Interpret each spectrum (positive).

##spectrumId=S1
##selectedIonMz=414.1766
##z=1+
  379.139 [999] = C19H23O8+ (H2O + NH3 lost)
  361.128 [637] = C19H21O7+ (2 H2O + NH3 lost)
  333.134 [600] = C18H21O6+ (CH7NO3 lost)
  397.149 [545] = C19H25O9+ (NH3 lost)
  315.123 [487] = C18H19O5+ (CH9NO4 lost)
  351.144 [410] = C18H23O7+ (CH5NO2 lost)
  287.128 [321] = C17H19O4+ (C2H9NO5 lost)
  361.166 [288]
  414.176 [245] = C19H28NO9+ precursor
  343.117 [245] = C19H19O6+ (H9NO3 lost)
  273.112 [233] = C16H17O4+ (C3H11NO5 lost)
  269.117 [231] = C17H17O3+ (C2H11NO6 lost)
  87.044 [222] = C4H7O2+
  319.118 [209] = C17H19O6+ (C2H9NO3 lost)
  379.177 [195]
  343.155 [180]
  315.159 [170]
  337.129 [168] = C17H21O7+ (C2H7NO2 lost)
  305.139 [160] = C17H21O5+ (C2H7NO4 lost)
  271.133 [159] = C17H19O3+ (C2H9NO6 lost)
  379.101 [156]
  301.107 [155] = C17H17O5+ (C2H11NO4 lost)
  297.112 [148] = C18H17O4+ (CH11NO5 lost)
  245.117 [147] = C15H17O3+ (C4H11NO6 lost)
  351.107 [143] = C17H19O8+ (C2H9NO lost)
  243.137 [140] = C16H19O2+ (C3H9NO7 lost)
  231.102 [140] = C14H15O3+ (C5H13NO6 lost)
  333.097 [140] = C17H17O7+ (C2H11NO2 lost)
$$$$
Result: Ion C19H28NO9+, likely [M+NH4]+ of C19H24O9; structure open. (p = 0.99). RT = 4.3 min

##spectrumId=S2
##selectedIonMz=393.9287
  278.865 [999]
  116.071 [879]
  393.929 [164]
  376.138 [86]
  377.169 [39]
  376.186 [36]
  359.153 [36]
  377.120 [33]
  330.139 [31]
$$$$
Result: Unassigned. RT = 4.1 min

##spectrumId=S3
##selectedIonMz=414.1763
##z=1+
  379.139 [999] = C19H23O8+ (H2O + NH3 lost)
  361.128 [715] = C19H21O7+ (2 H2O + NH3 lost)
  333.133 [632] = C18H21O6+ (CH7NO3 lost)
  397.152 [535]
  315.123 [481] = C18H19O5+ (CH9NO4 lost)
  414.179 [450] = C19H28NO9+ precursor
  351.144 [434] = C18H23O7+ (CH5NO2 lost)
  287.128 [359] = C17H19O4+ (C2H9NO5 lost)
  343.118 [330] = C19H19O6+ (H9NO3 lost)
  379.100 [297]
  269.118 [274] = C17H17O3+ (C2H11NO6 lost)
  333.097 [264] = C17H17O7+ (C2H11NO2 lost)
  361.165 [223]
  273.112 [222] = C16H17O4+ (C3H11NO5 lost)
  351.107 [210] = C17H19O8+ (C2H9NO lost)
  305.138 [209] = C17H21O5+ (C2H7NO4 lost)
  319.118 [204] = C17H19O6+ (C2H9NO3 lost)
  271.133 [180] = C17H19O3+ (C2H9NO6 lost)
  397.111 [172]
  297.112 [171] = C18H17O4+ (CH11NO5 lost)
  301.107 [170] = C17H17O5+ (C2H11NO4 lost)
  343.155 [169]
  315.159 [168]
  337.127 [158] = C17H21O7+ (C2H7NO2 lost)
  245.117 [157] = C15H17O3+ (C4H11NO6 lost)
  255.102 [154] = C16H15O3+ (C3H13NO6 lost)
  361.091 [154]
  243.137 [152] = C16H19O2+ (C3H9NO7 lost)
$$$$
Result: Composition C19H28NO9+; not identified further. (p = 1.00). RT = 4.0 min

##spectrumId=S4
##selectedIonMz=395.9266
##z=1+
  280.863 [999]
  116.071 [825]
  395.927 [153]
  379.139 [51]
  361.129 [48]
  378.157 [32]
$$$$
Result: No annotation. RT = 4.1 min

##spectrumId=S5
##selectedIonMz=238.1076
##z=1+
  121.065 [999] = C8H9O+ (C4H7NO3 lost)
  164.071 [371] = C9H10NO2+ (C3H6O2 lost)
  238.108 [179] = C12H16NO4+ precursor
  120.066 [73] = C4H10NO3+ (C8H6O lost)
  91.054 [68] = C7H7+ (C5H9NO4 lost)
  102.055 [50] = C4H8NO2+ (C8H8O2 lost)
  206.081 [46] = C11H12NO3+ (CH4O lost)
  93.070 [39]
  220.097 [38]
  178.086 [31]
$$$$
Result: Ion C12H16NO4+, likely [M+H]+ of C12H15NO4; structure open. (p = 0.95). RT = 4.1 min.
Chance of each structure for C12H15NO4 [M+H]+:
- CC(C(=O)O)C(=O)NCCc1ccc(O)cc1 13%
- 4-[2-(4-hydroxyphenyl)ethylamino]-4-oxobutanoic acid, O=C(O)CCC(=O)NCCc1ccc(O)cc1 3%
- not listed 84%

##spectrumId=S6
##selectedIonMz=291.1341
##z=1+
  245.129 [999] = C14H17N2O2+ (CH2O2 lost)
  291.134 [864] = C15H19N2O4+ precursor
  273.124 [488] = C15H17N2O3+ (H2O lost)
  259.108 [319] = C14H15N2O3+ (CH4O lost)
  124.076 [302] = C7H10NO+ (C8H9NO3 lost)
  274.107 [229] = C15H16NO4+ (NH3 lost)
  215.118 [177] = C13H15N2O+ (C2H4O3 lost)
  246.112 [127] = C14H16NO3+ (CH3NO lost)
  241.097 [88] = C14H13N2O2+ (CH6O2 lost)
  228.102 [77] = C14H14NO2+ (CH5NO2 lost)
  230.119 [75]
  200.108 [59] = C13H14NO+ (C2H5NO3 lost)
  217.099 [59]
  247.144 [50] = C14H19N2O2+ (CO2 lost)
  202.123 [47] = C13H16NO+ (C2H3NO3 lost)
  213.104 [44]
  162.091 [41] = C10H12NO+ (C5H7NO3 lost)
  273.158 [38]
  136.076 [37]
  212.107 [34]
  184.112 [30]
$$$$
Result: Composition C15H19N2O4+; not identified further. (p = 1.00). RT = 4.0 min

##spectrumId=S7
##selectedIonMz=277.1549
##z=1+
  277.155 [999] = C15H21N2O3+ precursor
  217.134 [383] = C13H17N2O+ (C2H4O2 lost)
  128.071 [218] = C6H10NO2+ (C9H11NO lost)
  105.070 [180] = C8H9+ (C7H12N2O3 lost)
  245.129 [109] = C14H17N2O2+ (CH4O lost)
  164.074 [104]
  134.096 [100] = C9H12N+ (C6H9NO3 lost)
  245.092 [97]
  180.102 [81] = C10H14NO2+ (C5H7NO lost)
  259.144 [80] = C15H19N2O2+ (H2O lost)
  86.097 [73] = C5H12N+ (C10H9NO3 lost)
  122.096 [63] = C8H12N+ (C7H9NO3 lost)
  156.065 [55] = C7H10NO3+ (C8H11N lost)
  120.081 [49] = C8H10N+ (C7H11NO3 lost)
  259.107 [36]
  188.107 [35] = C12H14NO+ (C3H7NO2 lost)
  217.098 [29]
  147.048 [29]
  104.053 [28]
  96.044 [26] = C5H6NO+ (C10H15NO2 lost)
  231.114 [26] = C13H15N2O2+ (C2H6O lost)
  161.096 [24] = C11H13O+ (C4H8N2O2 lost)
  84.081 [23] = C5H10N+ (C10H11NO3 lost)
  98.060 [23] = C5H8NO+ (C10H13NO2 lost)
  157.102 [21] = C12H13+ (C3H8N2O3 lost)
  124.076 [21] = C7H10NO+ (C8H11NO2 lost)
  203.107 [20] = C13H15O2+ (C2H6N2O lost)
  231.139 [19]
$$$$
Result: Ion C15H21N2O3+, likely [M+H]+ of C15H20N2O3; structure open. Likely class: Carboxylic acids and derivatives. (p = 0.78). RT = 4.3 min

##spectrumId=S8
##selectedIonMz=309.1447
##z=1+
  120.081 [999] = C8H10N+ (C7H11NO5 lost)
  180.102 [659] = C10H14NO2+ (C5H7NO3 lost)
  309.143 [206] = C15H21N2O5+ precursor
  84.045 [142] = C4H6NO+
  292.154 [104]
  292.118 [94] = C15H18NO5+ (NH3 lost)
  291.131 [83]
  163.075 [79] = C10H11O2+ (C5H10N2O3 lost)
  121.065 [76] = C8H9O+ (C7H12N2O4 lost)
  186.091 [71] = C12H12NO+ (C3H9NO4 lost)
  291.168 [48]
  130.050 [47] = C5H8NO3+ (C10H13NO2 lost)
  232.097 [47] = C13H14NO3+ (C2H7NO2 lost)
  93.070 [47] = C7H9+
  245.115 [45]
  203.106 [44] = C13H15O2+ (C2H6N2O3 lost)
  131.049 [43] = C9H7O+ (C6H14N2O4 lost)
  246.113 [39]
  277.120 [38]
  131.118 [37]
  114.091 [33]
  273.114 [30]
$$$$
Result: Ion C15H21N2O5+, likely [M+H]+ of C15H20N2O5; structure open. (p = 0.96). RT = 4.2 min.
Chance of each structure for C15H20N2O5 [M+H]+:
- COC(=O)C(Cc1ccccc1)NC(=O)CCC(N)C(=O)O (in silico) 23%
- not listed 77%

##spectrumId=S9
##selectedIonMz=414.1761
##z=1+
  379.139 [999] = C19H23O8+ (H2O + NH3 lost)
  333.133 [686] = C18H21O6+ (CH7NO3 lost)
  361.128 [667] = C19H21O7+ (2 H2O + NH3 lost)
  397.151 [506]
  315.123 [479] = C18H19O5+ (CH9NO4 lost)
  351.144 [389] = C18H23O7+ (CH5NO2 lost)
  287.128 [324] = C17H19O4+ (C2H9NO5 lost)
  343.118 [285] = C19H19O6+ (H9NO3 lost)
  185.097 [236]
  269.117 [232] = C17H17O3+ (C2H11NO6 lost)
  379.101 [228]
  361.166 [226]
  273.112 [223] = C16H17O4+ (C3H11NO5 lost)
  396.170 [208]
  414.173 [199] = C19H28NO9+ precursor
  319.118 [186] = C17H19O6+ (C2H9NO3 lost)
  333.097 [170] = C17H17O7+ (C2H11NO2 lost)
  305.139 [169] = C17H21O5+ (C2H7NO4 lost)
  297.112 [163] = C18H17O4+ (CH11NO5 lost)
  301.108 [162] = C17H17O5+ (C2H11NO4 lost)
  379.177 [160]
  271.133 [156] = C17H19O3+ (C2H9NO6 lost)
  337.129 [152] = C17H21O7+ (C2H7NO2 lost)
  245.117 [152] = C15H17O3+ (C4H11NO6 lost)
  291.123 [152] = C16H19O5+ (C3H9NO4 lost)
  351.107 [147] = C17H19O8+ (C2H9NO lost)
  343.155 [142]
  229.122 [142] = C15H17O2+ (C4H11NO7 lost)
$$$$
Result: Ion C19H28NO9+, likely [M+NH4]+ of C19H24O9; structure open. (p = 0.96). RT = 4.1 min

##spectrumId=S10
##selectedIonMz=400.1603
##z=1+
  365.123 [999] = C18H21O8+ (H2O + NH3 lost)
  319.118 [731] = C17H19O6+ (CH7NO3 lost)
  347.112 [729] = C18H19O7+ (2 H2O + NH3 lost)
  383.130 [644]
  337.129 [559] = C17H21O7+ (CH5NO2 lost)
  365.161 [516]
  347.150 [484]
  301.107 [474] = C17H17O5+ (CH9NO4 lost)
  273.112 [317] = C16H17O4+ (C2H9NO5 lost)
  301.143 [311]
  319.154 [303]
  101.060 [302] = C5H9O2+
  89.060 [299] = C4H9O2+
  329.139 [275]
  145.050 [254] = C6H9O4+
  400.157 [251] = C18H26NO9+ precursor
  291.123 [248] = C16H19O5+ (C2H7NO4 lost)
  259.097 [222] = C15H15O4+ (C3H11NO5 lost)
  257.118 [216] = C16H17O3+ (C2H9NO6 lost)
  368.154 [213]
  245.117 [210] = C15H17O3+ (C3H9NO6 lost)
  229.122 [206] = C15H17O2+ (C3H9NO7 lost)
  255.101 [196] = C16H15O3+ (C2H11NO6 lost)
  329.102 [189] = C18H17O6+ (H9NO3 lost)
  215.106 [188] = C14H15O2+ (C4H11NO7 lost)
  133.086 [187] = C6H13O3+
  231.102 [186] = C14H15O3+ (C4H11NO6 lost)
  305.102 [185] = C16H17O6+ (C2H9NO3 lost)
$$$$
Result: Ion C18H26NO9+, likely [M+NH4]+ of C18H22O9; structure open. (p = 0.96). RT = 4.0 min

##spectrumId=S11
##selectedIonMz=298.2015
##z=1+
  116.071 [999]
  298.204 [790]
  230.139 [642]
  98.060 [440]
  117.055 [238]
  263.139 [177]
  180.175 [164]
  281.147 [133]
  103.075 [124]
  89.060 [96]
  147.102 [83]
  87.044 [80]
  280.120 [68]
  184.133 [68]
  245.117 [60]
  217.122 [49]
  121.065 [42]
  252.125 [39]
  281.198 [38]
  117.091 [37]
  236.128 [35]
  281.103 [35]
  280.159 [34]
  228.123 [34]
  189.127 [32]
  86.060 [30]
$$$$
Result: Not annotated. RT = 4.3 min

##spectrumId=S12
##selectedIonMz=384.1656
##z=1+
  349.129 [999] = C18H21O7+ (H2O + NH3 lost)
  367.140 [772] = C18H23O8+ (NH3 lost)
  303.123 [539] = C17H19O5+ (CH7NO3 lost)
  331.117 [480] = C18H19O6+ (2 H2O + NH3 lost)
  321.134 [422] = C17H21O6+ (CH5NO2 lost)
  349.165 [294]
  384.165 [289] = C18H26NO8+ precursor
  331.155 [281]
  285.112 [266] = C17H17O4+ (CH9NO4 lost)
  257.117 [258] = C16H17O3+ (C2H9NO5 lost)
  275.128 [230] = C16H19O4+ (C2H7NO4 lost)
  366.158 [230]
  259.133 [193] = C16H19O3+ (C2H7NO5 lost)
  285.149 [176]
  215.107 [176] = C14H15O2+ (C4H11NO6 lost)
  313.107 [163] = C18H17O5+ (H9NO3 lost)
  313.144 [161]
  303.159 [158]
  348.147 [156]
  243.101 [154] = C15H15O3+ (C3H11NO5 lost)
  229.122 [153] = C15H17O2+ (C3H9NO6 lost)
  261.112 [145] = C15H17O4+ (C3H9NO4 lost)
  366.120 [144]
  241.122 [142] = C16H17O2+ (C2H9NO6 lost)
  367.176 [133]
  289.107 [130] = C16H17O5+ (C2H9NO3 lost)
  213.127 [125] = C15H17O+ (C3H9NO7 lost)
  187.111 [117] = C13H15O+ (C5H11NO7 lost)
$$$$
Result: Composition C18H26NO8+; not identified further. (p = 1.00). RT = 4.2 min

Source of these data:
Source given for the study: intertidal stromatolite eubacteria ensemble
Mass spectrometer: Q Exactive
Sample metadata: site: S9; setting: marine water; material: pool water (dissolved organic matter); method: C18 reverse phase, positive ESI, Q Exactive
Dataset: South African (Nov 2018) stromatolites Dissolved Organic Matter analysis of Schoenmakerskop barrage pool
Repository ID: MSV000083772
